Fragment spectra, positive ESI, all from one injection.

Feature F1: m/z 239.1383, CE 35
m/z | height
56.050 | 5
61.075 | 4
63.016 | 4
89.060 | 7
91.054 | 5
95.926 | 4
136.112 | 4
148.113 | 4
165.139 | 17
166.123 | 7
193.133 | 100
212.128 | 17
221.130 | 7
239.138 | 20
Ion formula C12H19N2O3+; adduct and structure open. Likely class: Carboxylic acids and derivatives. RT 25.0 min.
Chance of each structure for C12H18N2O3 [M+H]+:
- 4% O=C(O)C1C2CNCC(C2)C2CCCC(=O)N21
- 4% 2-amino-6-(2-formyl-5-methylpyrrol-1-yl)hexanoic acid, Cc1ccc(C=O)n1CCCCC(N)C(=O)O (in silico)
- 3% O=C(O)C1CC2(CN1)CC1(CCCC1)NC2=O
- 89% not listed
Peak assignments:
- 239.138 = C12H19N2O3+ (precursor)
- 212.128 = C11H18NO3+ loss of HCN
- 193.133 = C11H17N2O+ loss of CH2O2
- 166.123 = C10H16NO+ loss of C2H3NO2
- 165.139 = C10H17N2+ loss of C2H2O3
- 148.113 = C10H14N+ loss of C2H5NO3
- 91.054 = C7H7+
- 56.050 = C3H6N+

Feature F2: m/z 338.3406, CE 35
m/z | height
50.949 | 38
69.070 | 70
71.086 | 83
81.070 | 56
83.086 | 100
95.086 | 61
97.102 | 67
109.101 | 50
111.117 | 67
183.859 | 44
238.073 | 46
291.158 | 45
Ion formula C22H44NO+; adduct and structure open. Likely class: Fatty Acyls. RT 25.2 min.
Peak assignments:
- 111.117 = C8H15+
- 109.101 = C8H13+
- 97.102 = C7H13+
- 95.086 = C7H11+
- 83.086 = C6H11+
- 81.070 = C6H9+
- 71.086 = C5H11+
- 69.070 = C5H9+

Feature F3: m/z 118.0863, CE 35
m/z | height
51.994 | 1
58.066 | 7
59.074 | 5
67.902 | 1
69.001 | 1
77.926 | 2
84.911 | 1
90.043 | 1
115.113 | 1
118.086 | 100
Ion formula C5H12NO2+; adduct and structure open. Likely class: Carboxylic acids and derivatives. RT 25.6 min.
Peak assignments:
- 118.086 = C5H12NO2+ (precursor)
- 58.066 = C3H8N+ loss of C2H4O2

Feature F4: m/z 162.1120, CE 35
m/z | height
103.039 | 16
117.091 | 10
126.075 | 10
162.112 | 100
Ion formula C7H16NO3+; adduct and structure open. RT 25.5 min.
Peak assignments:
- 162.112 = C7H16NO3+ (precursor)
- 117.091 = C6H13O2+ loss of CH3NO
- 103.039 = C4H7O3+ loss of C3H9N

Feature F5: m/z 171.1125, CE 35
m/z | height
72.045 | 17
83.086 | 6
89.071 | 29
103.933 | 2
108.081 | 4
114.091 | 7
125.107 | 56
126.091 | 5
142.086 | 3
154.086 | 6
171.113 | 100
Ion formula C8H15N2O2+; adduct and structure open. RT 25.3 min.
Peak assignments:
- 171.113 = C8H15N2O2+ (precursor)
- 154.086 = C8H12NO2+ loss of NH3
- 142.086 = C7H12NO2+ loss of CH3N
- 126.091 = C7H12NO+ loss of CH3NO
- 125.107 = C7H13N2+ loss of CH2O2
- 114.091 = C6H12NO+ loss of C2H3NO
- 108.081 = C7H10N+ loss of CH5NO2
- 89.071 = C3H9N2O+ loss of C5H6O
- 83.086 = C6H11+ loss of C2H4N2O2
- 72.045 = C3H6NO+ loss of C5H9NO

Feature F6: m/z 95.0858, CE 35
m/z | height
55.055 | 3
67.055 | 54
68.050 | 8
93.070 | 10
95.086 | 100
Ion formula C7H11+; adduct and structure open. RT 25.5 min.
Peak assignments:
- 95.086 = C7H11+ (precursor)
- 67.055 = C5H7+ loss of C2H4
- 55.055 = C4H7+ loss of C3H4

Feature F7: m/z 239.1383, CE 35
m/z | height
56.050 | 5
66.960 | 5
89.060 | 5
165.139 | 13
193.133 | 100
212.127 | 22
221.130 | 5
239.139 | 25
Ion formula C12H19N2O3+; adduct and structure open. Likely class: Carboxylic acids and derivatives. RT 25.4 min.
Chance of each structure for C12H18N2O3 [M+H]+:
- 4% O=C(O)C1C2CNCC(C2)C2CCCC(=O)N21
- 4% 2-amino-6-(2-formyl-5-methylpyrrol-1-yl)hexanoic acid, Cc1ccc(C=O)n1CCCCC(N)C(=O)O (in silico)
- 3% O=C(O)C1CC2(CN1)CC1(CCCC1)NC2=O
- 89% not listed
Peak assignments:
- 239.139 = C12H19N2O3+ (precursor)
- 221.130 = C12H17N2O2+ loss of H2O
- 212.127 = C11H18NO3+ loss of HCN
- 193.133 = C11H17N2O+ loss of CH2O2
- 165.139 = C10H17N2+ loss of C2H2O3
- 56.050 = C3H6N+

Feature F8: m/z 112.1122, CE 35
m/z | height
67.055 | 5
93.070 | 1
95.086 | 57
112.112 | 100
Ion formula C7H14N+; adduct and structure open. RT 24.7 min.
Peak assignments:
- 112.112 = C7H14N+ (precursor)
- 95.086 = C7H11+ loss of NH3
- 67.055 = C5H7+ loss of C2H7N

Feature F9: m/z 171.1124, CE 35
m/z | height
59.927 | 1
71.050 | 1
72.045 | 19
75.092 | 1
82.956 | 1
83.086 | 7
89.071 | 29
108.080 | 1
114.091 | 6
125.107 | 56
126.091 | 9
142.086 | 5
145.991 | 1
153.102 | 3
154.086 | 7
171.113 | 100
Ion formula C8H15N2O2+; adduct and structure open. RT 24.9 min.
Peak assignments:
- 171.113 = C8H15N2O2+ (precursor)
- 154.086 = C8H12NO2+ loss of NH3
- 153.102 = C8H13N2O+ loss of H2O
- 142.086 = C7H12NO2+ loss of CH3N
- 126.091 = C7H12NO+ loss of CH3NO
- 125.107 = C7H13N2+ loss of CH2O2
- 114.091 = C6H12NO+ loss of C2H3NO
- 89.071 = C3H9N2O+ loss of C5H6O
- 83.086 = C6H11+ loss of C2H4N2O2
- 72.045 = C3H6NO+ loss of C5H9NO

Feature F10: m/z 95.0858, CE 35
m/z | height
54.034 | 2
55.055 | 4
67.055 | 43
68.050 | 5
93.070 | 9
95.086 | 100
Ion formula C7H11+; adduct and structure open. RT 25.1 min.
Peak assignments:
- 95.086 = C7H11+ (precursor)
- 67.055 = C5H7+ loss of C2H4
- 55.055 = C4H7+ loss of C3H4

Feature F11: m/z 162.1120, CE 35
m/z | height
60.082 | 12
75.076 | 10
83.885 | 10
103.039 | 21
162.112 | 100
Ion formula C7H16NO3+; adduct and structure open. RT 25.1 min.
Peak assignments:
- 162.112 = C7H16NO3+ (precursor)
- 103.039 = C4H7O3+ loss of C3H9N
- 60.082 = C3H10N+

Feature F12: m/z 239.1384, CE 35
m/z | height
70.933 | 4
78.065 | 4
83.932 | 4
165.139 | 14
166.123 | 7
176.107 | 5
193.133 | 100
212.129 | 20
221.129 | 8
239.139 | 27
Ion formula C12H19N2O3+; adduct and structure open. Likely class: Carboxylic acids and derivatives. RT 24.6 min.
Chance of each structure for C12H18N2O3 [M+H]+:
- 4% O=C(O)C1C2CNCC(C2)C2CCCC(=O)N21
- 4% 2-amino-6-(2-formyl-5-methylpyrrol-1-yl)hexanoic acid, Cc1ccc(C=O)n1CCCCC(N)C(=O)O (in silico)
- 3% O=C(O)C1CC2(CN1)CC1(CCCC1)NC2=O
- 89% not listed
Peak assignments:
- 239.139 = C12H19N2O3+ (precursor)
- 221.129 = C12H17N2O2+ loss of H2O
- 212.129 = C11H18NO3+ loss of HCN
- 193.133 = C11H17N2O+ loss of CH2O2
- 176.107 = C11H14NO+ loss of CH5NO2
- 166.123 = C10H16NO+ loss of C2H3NO2
- 165.139 = C10H17N2+ loss of C2H2O3

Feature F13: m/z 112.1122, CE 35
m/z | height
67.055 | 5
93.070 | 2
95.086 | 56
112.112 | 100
Ion formula C7H14N+; adduct and structure open. RT 25.1 min.
Peak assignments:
- 112.112 = C7H14N+ (precursor)
- 95.086 = C7H11+ loss of NH3
- 67.055 = C5H7+ loss of C2H7N

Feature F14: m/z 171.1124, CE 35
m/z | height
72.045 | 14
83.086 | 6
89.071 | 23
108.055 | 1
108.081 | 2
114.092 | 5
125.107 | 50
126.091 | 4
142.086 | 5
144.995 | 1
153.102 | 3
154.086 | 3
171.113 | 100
Ion formula C8H15N2O2+; adduct and structure open. RT 25.7 min.
Peak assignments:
- 171.113 = C8H15N2O2+ (precursor)
- 154.086 = C8H12NO2+ loss of NH3
- 153.102 = C8H13N2O+ loss of H2O
- 142.086 = C7H12NO2+ loss of CH3N
- 126.091 = C7H12NO+ loss of CH3NO
- 125.107 = C7H13N2+ loss of CH2O2
- 114.092 = C6H12NO+ loss of C2H3NO
- 108.081 = C7H10N+ loss of CH5NO2
- 89.071 = C3H9N2O+ loss of C5H6O
- 83.086 = C6H11+ loss of C2H4N2O2
- 72.045 = C3H6NO+ loss of C5H9NO

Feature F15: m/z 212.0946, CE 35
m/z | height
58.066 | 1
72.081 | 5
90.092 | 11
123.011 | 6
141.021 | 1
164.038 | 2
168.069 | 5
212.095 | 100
Ion formula C7H18NO4S+; adduct and structure open. Likely class: Organic sulfonic acids and derivatives. RT 25.7 min.
Peak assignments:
- 212.095 = C7H18NO4S+ (precursor)
- 168.069 = C5H14NO3S+ loss of C2H4O
- 164.038 = C5H10NO3S+ loss of C2H8O
- 141.021 = C3H9O4S+ loss of C4H9N
- 123.011 = C3H7O3S+ loss of C4H11NO
- 90.092 = C4H12NO+
- 72.081 = C4H10N+
- 58.066 = C3H8N+

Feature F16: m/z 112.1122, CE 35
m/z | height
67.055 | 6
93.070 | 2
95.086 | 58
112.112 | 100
Ion formula C7H14N+; adduct and structure open. RT 25.5 min.
Peak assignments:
- 112.112 = C7H14N+ (precursor)
- 95.086 = C7H11+ loss of NH3
- 67.055 = C5H7+ loss of C2H7N

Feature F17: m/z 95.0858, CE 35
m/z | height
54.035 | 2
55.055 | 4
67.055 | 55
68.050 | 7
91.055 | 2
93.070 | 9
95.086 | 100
Ion formula C7H11+; adduct and structure open. May be an in-source fragment. RT 24.7 min.
Peak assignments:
- 95.086 = C7H11+ (precursor)
- 67.055 = C5H7+ loss of C2H4
- 55.055 = C4H7+ loss of C3H4

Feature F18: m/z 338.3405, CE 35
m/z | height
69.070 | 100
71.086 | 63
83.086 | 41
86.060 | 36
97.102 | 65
Ion formula C22H44NO+; adduct and structure open. RT 25.6 min.
Chance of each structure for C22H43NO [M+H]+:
- 7% 4-[(Z)-octadec-9-enyl]morpholine, CCCCCCCCC=CCCCCCCCCN1CCOCC1
- 3% 2,3-dimethylicos-2-enamide, CCCCCCCCCCCCCCCCCC(C)=C(C)C(N)=O
- 90% not listed
Peak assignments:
- 97.102 = C7H13+
- 86.060 = C4H8NO+
- 83.086 = C6H11+
- 71.086 = C5H11+
- 69.070 = C5H9+

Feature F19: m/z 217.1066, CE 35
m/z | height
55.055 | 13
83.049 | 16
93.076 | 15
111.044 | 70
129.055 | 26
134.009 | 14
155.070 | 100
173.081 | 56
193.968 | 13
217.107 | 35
Ion C10H17O5+, likely [M+H]+ of C10H16O5; structure open. RT 24.7 min.
Chance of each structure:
- 30% Lactone G (AA-DEG), O=C1CCCCC(=O)OCCOCCO1 as [M+H]+
- 17% bis(2-hydroxyethyl) hexanedioate, O=C(CCCCC(=O)OCCO)OCCO as [M+H-H2O]+
- 53% not listed
Peak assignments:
- 217.107 = C10H17O5+ (precursor)
- 173.081 = C8H13O4+ loss of C2H4O
- 155.070 = C8H11O3+ loss of C2H6O2
- 129.055 = C6H9O3+ loss of C4H8O2
- 111.044 = C6H7O2+
- 83.049 = C5H7O+
- 55.055 = C4H7+

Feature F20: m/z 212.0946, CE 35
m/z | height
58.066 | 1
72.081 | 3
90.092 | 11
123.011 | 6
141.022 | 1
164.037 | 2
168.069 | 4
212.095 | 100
Ion formula C7H18NO4S+; adduct and structure open. Likely class: Organic sulfonic acids and derivatives. RT 25.3 min.
Peak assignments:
- 212.095 = C7H18NO4S+ (precursor)
- 168.069 = C5H14NO3S+ loss of C2H4O
- 164.037 = C5H10NO3S+ loss of C2H8O
- 141.022 = C3H9O4S+ loss of C4H9N
- 123.011 = C3H7O3S+ loss of C4H11NO
- 90.092 = C4H12NO+
- 72.081 = C4H10N+
- 58.066 = C3H8N+

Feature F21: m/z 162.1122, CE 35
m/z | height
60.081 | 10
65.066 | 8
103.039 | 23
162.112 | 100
Ion formula C7H16NO3+; adduct and structure open. RT 24.7 min.
Peak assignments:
- 162.112 = C7H16NO3+ (precursor)
- 103.039 = C4H7O3+ loss of C3H9N
- 60.081 = C3H10N+

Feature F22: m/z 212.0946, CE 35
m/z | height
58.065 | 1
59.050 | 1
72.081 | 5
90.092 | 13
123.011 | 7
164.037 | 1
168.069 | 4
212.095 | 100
Ion formula C7H18NO4S+; adduct and structure open. Likely class: Organic sulfonic acids and derivatives. RT 24.9 min.
Peak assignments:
- 212.095 = C7H18NO4S+ (precursor)
- 168.069 = C5H14NO3S+ loss of C2H4O
- 164.037 = C5H10NO3S+ loss of C2H8O
- 123.011 = C3H7O3S+ loss of C4H11NO
- 90.092 = C4H12NO+
- 72.081 = C4H10N+
- 59.050 = C3H7O+
- 58.065 = C3H8N+

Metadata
Source: Mus musculus
MS platform: Thermo Q Exactive Orbitrap
Study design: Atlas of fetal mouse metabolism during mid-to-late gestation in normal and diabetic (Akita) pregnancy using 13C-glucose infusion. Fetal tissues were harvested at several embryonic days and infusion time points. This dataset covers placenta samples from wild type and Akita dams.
Sample: method: HILIC, polarity switching, 13C-glucose tracing; genotype: wild type; material: placenta; chromatography: HILIC; SeQuant ZIC-HILIC (150 x 2.1mm,5um)
Data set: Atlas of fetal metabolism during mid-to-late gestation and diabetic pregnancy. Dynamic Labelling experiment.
